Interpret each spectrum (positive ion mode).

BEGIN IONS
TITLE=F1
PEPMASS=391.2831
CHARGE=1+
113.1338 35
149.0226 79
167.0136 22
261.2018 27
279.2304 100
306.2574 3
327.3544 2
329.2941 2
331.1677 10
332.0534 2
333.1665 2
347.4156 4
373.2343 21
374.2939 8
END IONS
Ion formula C24H39O4+; adduct and structure open. Class: Benzene and substituted derivatives. RT 71 s.
Ranked candidates for C24H38O4 [M+H]+: 0.04 Dioctyl Phthalate, CCCCCCCCOC(=O)c1ccccc1C(=O)OCCCCCCCC; 0.04 bis(3-methylheptan-3-yl) benzene-1,2-dicarboxylate, CCCCC(C)(CC)OC(=O)c1ccccc1C(=O)OC(C)(CC)CCCC; 0.04 bis(4-ethylhexyl) benzene-1,2-dicarboxylate, CCC(CC)CCCOC(=O)c1ccccc1C(=O)OCCCC(CC)CC; 0.03 Diisooctyl phthalate, CC(C)CCCCCOC(=O)c1ccccc1C(=O)OCCCCCC(C)C; 0.85 not listed

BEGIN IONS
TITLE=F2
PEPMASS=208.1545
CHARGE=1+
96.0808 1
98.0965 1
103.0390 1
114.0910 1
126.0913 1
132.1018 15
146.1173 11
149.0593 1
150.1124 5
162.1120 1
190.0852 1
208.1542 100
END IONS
Ion formula C9H22NO4+; adduct and structure open. RT 219 s.
Ranked candidates for C9H22NO4 [M]+: 0.19 tris(2-hydroxyethyl)-(2-hydroxypropyl)azanium, CC(O)C[N+](CCO)(CCO)CCO; 0.09 tris(2-hydroxyethyl)-(3-hydroxypropyl)azanium, OCCC[N+](CCO)(CCO)CCO; 0.72 not listed

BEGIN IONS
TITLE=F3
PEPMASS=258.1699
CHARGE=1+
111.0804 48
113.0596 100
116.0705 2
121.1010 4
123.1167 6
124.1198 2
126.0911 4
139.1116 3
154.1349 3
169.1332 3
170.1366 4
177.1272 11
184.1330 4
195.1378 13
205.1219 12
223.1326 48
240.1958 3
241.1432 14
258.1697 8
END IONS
C13H24NO4+; most likely C13H20O4 as [M+NH4]+. No structure assigned. RT 302 s.

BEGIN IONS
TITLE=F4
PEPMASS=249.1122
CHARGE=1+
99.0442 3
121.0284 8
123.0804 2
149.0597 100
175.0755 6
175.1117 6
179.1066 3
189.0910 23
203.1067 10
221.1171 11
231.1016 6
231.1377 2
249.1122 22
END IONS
Fragments: 221.1171 C13H17O3+, 189.0910 C12H13O2+, 149.0597 C9H9O2+. Ion formula C14H17O4+; adduct and structure open. RT 356 s.

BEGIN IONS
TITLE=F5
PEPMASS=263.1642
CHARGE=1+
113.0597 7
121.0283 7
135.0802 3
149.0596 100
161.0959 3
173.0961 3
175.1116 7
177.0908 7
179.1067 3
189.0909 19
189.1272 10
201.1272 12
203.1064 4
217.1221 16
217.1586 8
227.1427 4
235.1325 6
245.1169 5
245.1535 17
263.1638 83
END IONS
Main product ions: 245.1535 C16H21O2+, 217.1221 C14H17O2+, 189.0909 C12H13O2+, 149.0596 C9H9O2+. C16H23O3+; most likely C16H22O3 as [M+H]+. No structure assigned. RT 452 s.

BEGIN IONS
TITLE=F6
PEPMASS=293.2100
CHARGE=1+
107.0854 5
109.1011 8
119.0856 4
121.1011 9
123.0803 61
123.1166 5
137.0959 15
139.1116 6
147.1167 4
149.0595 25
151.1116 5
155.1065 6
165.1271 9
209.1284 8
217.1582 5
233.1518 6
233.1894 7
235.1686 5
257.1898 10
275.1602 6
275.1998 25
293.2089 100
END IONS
Ion formula C18H29O3+; adduct and structure open. RT 455 s.

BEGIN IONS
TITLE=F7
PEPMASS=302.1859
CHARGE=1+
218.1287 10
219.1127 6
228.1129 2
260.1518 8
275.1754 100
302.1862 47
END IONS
C17H24N3O2+; most likely C17H23N3O2 as [M+H]+. No structure assigned. RT 477 s.

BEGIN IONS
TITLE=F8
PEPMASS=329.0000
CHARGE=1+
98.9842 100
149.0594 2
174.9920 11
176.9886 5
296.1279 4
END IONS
C10H14KN2O4S2+; most likely C10H14N2O4S2 as [M+K]+. No structure assigned. RT 511 s.

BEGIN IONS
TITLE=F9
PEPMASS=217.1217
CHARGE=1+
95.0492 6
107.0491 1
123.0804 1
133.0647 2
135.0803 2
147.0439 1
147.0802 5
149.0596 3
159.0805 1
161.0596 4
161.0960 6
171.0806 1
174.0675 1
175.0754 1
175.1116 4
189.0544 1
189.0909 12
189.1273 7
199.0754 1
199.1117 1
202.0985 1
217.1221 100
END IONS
Peaks explained: 189.1273 C13H17O+, 189.0909 C12H13O2+, 161.0960 C11H13O+, 95.0492 C6H7O+. Ion formula C14H17O2+; adduct and structure open. RT 527 s.

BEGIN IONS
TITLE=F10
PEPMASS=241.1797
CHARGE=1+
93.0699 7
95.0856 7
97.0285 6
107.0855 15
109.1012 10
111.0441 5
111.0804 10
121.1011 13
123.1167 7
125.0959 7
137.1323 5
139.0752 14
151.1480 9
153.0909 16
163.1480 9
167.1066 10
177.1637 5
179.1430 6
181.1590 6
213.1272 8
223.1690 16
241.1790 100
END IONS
Ion formula C14H25O3+; adduct and structure open. RT 547 s.

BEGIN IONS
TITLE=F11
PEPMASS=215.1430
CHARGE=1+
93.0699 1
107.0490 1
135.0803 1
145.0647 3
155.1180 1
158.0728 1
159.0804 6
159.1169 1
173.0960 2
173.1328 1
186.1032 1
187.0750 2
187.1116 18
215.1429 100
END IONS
Ion formula C15H19O+; adduct and structure open. RT 623 s.

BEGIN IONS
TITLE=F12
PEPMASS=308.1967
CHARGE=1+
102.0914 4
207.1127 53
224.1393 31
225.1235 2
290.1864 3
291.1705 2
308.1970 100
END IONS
Ion formula C16H26N3O3+; adduct and structure open. RT 660 s.

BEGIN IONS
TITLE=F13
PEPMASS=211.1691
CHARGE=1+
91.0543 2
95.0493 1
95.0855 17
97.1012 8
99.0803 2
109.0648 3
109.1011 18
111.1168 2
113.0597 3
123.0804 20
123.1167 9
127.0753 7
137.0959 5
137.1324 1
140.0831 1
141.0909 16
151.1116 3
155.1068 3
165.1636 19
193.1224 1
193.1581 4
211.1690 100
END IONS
C13H23O2+; most likely C13H22O2 as [M+H]+. No structure assigned. RT 664 s.
Ranked candidates for C13H22O2 [M+H]+: 0.17 2-heptyl-3,4-dimethyl-2H-furan-5-one, CCCCCCCC1OC(=O)C(C)=C1C; 0.04 5-methyl-3-(5-methylheptyl)furan-2(5H)-one, CCC(C)CCCCC1=CC(C)OC1=O; 0.03 3-nonylideneoxolan-2-one, CCCCCCCCC=C1CCOC1=O; 0.76 not listed

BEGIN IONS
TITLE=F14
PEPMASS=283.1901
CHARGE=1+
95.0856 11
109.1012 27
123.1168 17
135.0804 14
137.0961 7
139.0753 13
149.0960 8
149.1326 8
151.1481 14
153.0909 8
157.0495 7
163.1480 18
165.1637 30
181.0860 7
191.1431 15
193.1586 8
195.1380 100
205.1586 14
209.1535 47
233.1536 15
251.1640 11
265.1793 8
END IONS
C16H27O4+; most likely C16H26O4 as [M+H]+. No structure assigned. RT 665 s.

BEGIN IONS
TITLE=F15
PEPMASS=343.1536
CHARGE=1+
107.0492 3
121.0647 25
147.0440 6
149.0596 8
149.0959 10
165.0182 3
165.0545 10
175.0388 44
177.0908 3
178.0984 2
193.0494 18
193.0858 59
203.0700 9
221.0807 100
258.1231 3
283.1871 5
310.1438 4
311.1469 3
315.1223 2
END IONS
C20H23O5+; most likely C20H22O5 as [M+H]+. No structure assigned. RT 671 s.

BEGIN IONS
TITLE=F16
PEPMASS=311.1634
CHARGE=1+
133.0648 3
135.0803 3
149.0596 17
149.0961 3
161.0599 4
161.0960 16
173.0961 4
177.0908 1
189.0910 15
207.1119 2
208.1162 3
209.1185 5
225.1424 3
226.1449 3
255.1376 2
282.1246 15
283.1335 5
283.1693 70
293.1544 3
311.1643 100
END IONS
Ion formula C20H23O3+; adduct and structure open. RT 679 s.

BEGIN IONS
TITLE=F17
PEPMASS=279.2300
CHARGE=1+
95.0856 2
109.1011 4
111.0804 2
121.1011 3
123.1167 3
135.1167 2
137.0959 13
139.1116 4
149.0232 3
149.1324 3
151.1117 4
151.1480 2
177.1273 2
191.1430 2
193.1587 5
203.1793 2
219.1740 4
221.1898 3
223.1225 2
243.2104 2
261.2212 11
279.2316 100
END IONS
Ion formula C18H31O2+; adduct and structure open. RT 689 s.

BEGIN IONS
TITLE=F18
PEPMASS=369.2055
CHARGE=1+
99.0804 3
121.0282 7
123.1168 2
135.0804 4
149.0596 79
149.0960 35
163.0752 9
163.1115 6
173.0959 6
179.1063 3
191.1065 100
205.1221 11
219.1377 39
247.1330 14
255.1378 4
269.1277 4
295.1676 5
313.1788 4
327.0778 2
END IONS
Ion formula C23H29O4+; adduct and structure open. RT 820 s.

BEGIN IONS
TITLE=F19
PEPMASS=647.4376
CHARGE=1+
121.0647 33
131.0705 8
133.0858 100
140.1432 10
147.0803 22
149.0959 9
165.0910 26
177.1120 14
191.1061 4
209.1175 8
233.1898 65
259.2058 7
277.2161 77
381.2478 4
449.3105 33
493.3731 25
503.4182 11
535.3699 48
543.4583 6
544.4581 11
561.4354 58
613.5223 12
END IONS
C34H63O11+; most likely C34H62O11 as [M+H]+. No structure assigned. RT 839 s.
Ranked candidates for C34H62O11 [M+H]+: 0.45 Oxtoxynol-10, CC(C)(C)CC(C)(C)c1ccc(OCCOCCOCCOCCOCCOCCOCCOCCOCCOCCO)cc1; 0.10 CCCCCCCCc1ccc(OCCOCCOCCOCCOCCOCCOCCOCCOCCOCCO)cc1; 0.04 CC(C)(C)CC(C)(C)c1ccccc1OCCOCCOCCOCCOCCOCCOCCOCCOCCOCCO; 0.41 not listed

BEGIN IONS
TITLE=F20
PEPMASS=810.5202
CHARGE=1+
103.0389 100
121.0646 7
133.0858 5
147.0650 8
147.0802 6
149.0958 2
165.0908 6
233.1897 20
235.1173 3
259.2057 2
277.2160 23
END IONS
C40H76NO15+; most likely C40H72O15 as [M+NH4]+. No structure assigned. Class: Benzene and substituted derivatives. RT 898 s.
Ranked candidates for C40H72O15 [M+NH4]+: 0.25 CCCCCCCCc1ccc(OCCOCCOCCOCCOCCOCCOCCOCCOCCOCCOCCOCCOCC(=O)O)cc1; 0.13 CC(C)(C)CC(C)(C)c1ccc(OCCOCCOCCOCCOCCOCCOCCOCCOCCOCCOCCOCCOCC(=O)O)cc1 (in silico); 0.62 not listed

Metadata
Organism or sample type: Homo sapiens
Acquired on: LTQ Orbitrap Velos
Treatment: icMERS-CoV infection
Material: primary human airway epithelial cells
Time: 0 h
Method: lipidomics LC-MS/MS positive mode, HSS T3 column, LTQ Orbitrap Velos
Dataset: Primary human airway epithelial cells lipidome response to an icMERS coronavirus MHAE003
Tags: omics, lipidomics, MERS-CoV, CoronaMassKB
